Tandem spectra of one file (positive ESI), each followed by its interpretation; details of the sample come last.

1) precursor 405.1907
1) 143.0856,"18" = C11H11+
2) 145.1013,"18" = C11H13+
3) 157.1012,"16" = C12H13+
4) 173.0962,"17" = C12H13O+
5) 211.1113,"22" = C15H15O+
6) 215.1068,"17" = C14H15O2+
7) 225.1281,"22" = C16H17O+
8) 253.1219,"28" = C17H17O2+
9) 267.1377,"20" = C18H19O2+
10) 281.1538,"16" = C19H21O2+
11) 285.1489,"23" = C18H21O3+
12) 295.1332,"23" = C19H19O3+
13) 309.1847,"18" = C21H25O2+
14) 313.1443,"23" = C19H21O4+
15) 327.1590,"26" = C20H23O4+
16) 327.1956,"19" = C21H27O3+
17) 345.1700,"25" = C20H25O5+
18) 355.1534,"16" = C21H23O5+
19) 355.1913,"19"
20) 373.1641,"20" = C21H25O6+
21) 387.1736,"23"
22) 405.1895,"100" = C22H29O7+ precursor
Assignment: The ion is C22H29O7+. tR 558 s.

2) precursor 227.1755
1) 83.0857,"4"
2) 100.1121,"100" = C6H14N+
3) 209.1649,"29" = C12H21N2O+
4) 227.1755,"40" = C12H23N2O2+ precursor
Assignment: The ion is C12H23N2O2+. tR 561 s.

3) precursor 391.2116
1) 119.0856,"5" = C9H11+
2) 121.1013,"5" = C9H13+
3) 149.0234,"100" = C8H5O3+
4) 157.1011,"6" = C12H13+
5) 167.0340,"10" = C8H7O4+
6) 183.1165,"6" = C14H15+
7) 211.1122,"6" = C15H15O+
8) 225.1275,"6" = C16H17O+
9) 239.1065,"6"
10) 239.1426,"6" = C17H19O+
11) 267.1376,"5"
12) 271.1686,"7" = C18H23O2+
13) 281.1540,"7" = C19H21O2+
14) 285.1485,"6" = C18H21O3+
15) 299.1284,"5"
16) 299.1640,"9" = C19H23O3+
17) 313.1434,"5" = C19H21O4+
18) 313.1803,"9" = C20H25O3+
19) 341.1754,"10" = C21H25O4+
20) 359.1466,"7"
21) 359.1883,"7"
22) 373.2017,"8" = C22H29O5+
Assignment: The ion is C22H31O6+. tR 565 s.

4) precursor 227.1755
1) 83.0857,"5" = C6H11+
2) 100.1121,"100" = C6H14N+
3) 209.1650,"28" = C12H21N2O+
4) 227.1757,"40" = C12H23N2O2+ precursor
Assignment: The ion is C12H23N2O2+. tR 567 s.

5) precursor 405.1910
1) 119.0855,"23" = C9H11+
2) 121.1013,"21" = C9H13+
3) 133.1014,"20" = C10H13+
4) 157.1011,"24" = C12H13+
5) 171.1173,"19" = C13H15+
6) 197.1327,"19" = C15H17+
7) 211.1124,"22" = C15H15O+
8) 213.1273,"17" = C15H17O+
9) 225.1278,"18" = C16H17O+
10) 239.1435,"23" = C17H19O+
11) 253.1217,"23" = C17H17O2+
12) 267.1392,"18"
13) 285.1485,"24" = C18H21O3+
14) 295.1336,"21" = C19H19O3+
15) 313.1441,"28" = C19H21O4+
16) 327.1596,"29" = C20H23O4+
17) 327.1960,"23" = C21H27O3+
18) 345.1689,"23" = C20H25O5+
19) 373.1643,"20" = C21H25O6+
20) 373.2028,"18"
21) 387.2188,"17"
22) 405.1903,"100" = C22H29O7+ precursor
Assignment: The ion is C22H29O7+. tR 567 s.

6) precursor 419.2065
1) 93.0699,"18" = C7H9+
2) 95.0493,"17" = C6H7O+
3) 107.0857,"17" = C8H11+
4) 119.0857,"17" = C9H11+
5) 121.1012,"17" = C9H13+
6) 133.1010,"16" = C10H13+
7) 145.1011,"17" = C11H13+
8) 157.1015,"17" = C12H13+
9) 159.1167,"16" = C12H15+
10) 171.1168,"16" = C13H15+
11) 187.1122,"16" = C13H15O+
12) 211.1115,"15" = C15H15O+
13) 225.1275,"17" = C16H17O+
14) 281.1539,"21" = C19H21O2+
15) 285.1485,"15" = C18H21O3+
16) 295.1337,"21"
17) 313.1796,"17" = C20H25O3+
18) 327.1588,"23" = C20H23O4+
19) 341.1748,"22" = C21H25O4+
20) 359.1854,"27" = C21H27O5+
21) 387.1806,"23" = C22H27O6+
22) 419.2085,"100" = C23H31O7+ precursor
Assignment: The ion is C23H31O7+. tR 568 s.

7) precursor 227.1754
1) 83.0856,"4" = C6H11+
2) 100.1121,"100" = C6H14N+
3) 209.1649,"30" = C12H21N2O+
4) 227.1756,"41" = C12H23N2O2+ precursor
Assignment: The ion is C12H23N2O2+. tR 573 s.

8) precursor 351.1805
1) 83.0493,"88" = C5H7O+
2) 107.0856,"26" = C8H11+
3) 145.1010,"27" = C11H13+
4) 147.1169,"31" = C11H15+
5) 161.1326,"31" = C12H17+
6) 167.0705,"82" = C9H11O3+
7) 171.1169,"26" = C13H15+
8) 173.0963,"27" = C12H13O+
9) 181.0863,"35" = C10H13O3+
10) 199.1118,"28" = C14H15O+
11) 213.1276,"30" = C15H17O+
12) 219.1021,"53" = C13H15O3+
13) 231.1373,"31" = C15H19O2+
14) 237.1114,"32" = C13H17O4+
15) 241.1227,"27" = C16H17O2+
16) 251.1276,"100" = C14H19O4+
17) 259.1334,"39" = C16H19O3+
18) 273.1489,"39" = C17H21O3+
19) 291.1595,"30" = C17H23O4+
20) 301.1435,"51" = C18H21O4+
21) 319.1539,"34" = C18H23O5+
22) 351.1796,"79" = C19H27O6+ precursor
Assignment: The ion is C19H27O6+. tR 573 s.

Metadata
Source given for the study: environmental samples
Instrument: Q Exactive
Preparation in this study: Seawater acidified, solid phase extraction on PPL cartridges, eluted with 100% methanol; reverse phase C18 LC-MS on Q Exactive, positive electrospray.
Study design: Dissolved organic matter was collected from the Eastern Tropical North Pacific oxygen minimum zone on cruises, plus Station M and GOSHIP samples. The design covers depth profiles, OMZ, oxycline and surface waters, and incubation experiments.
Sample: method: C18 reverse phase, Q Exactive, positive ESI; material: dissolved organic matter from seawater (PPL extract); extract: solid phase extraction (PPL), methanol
Dataset: Lab ETNP 2017 and 2018
Keywords: DOM, marine metabolomes
Repository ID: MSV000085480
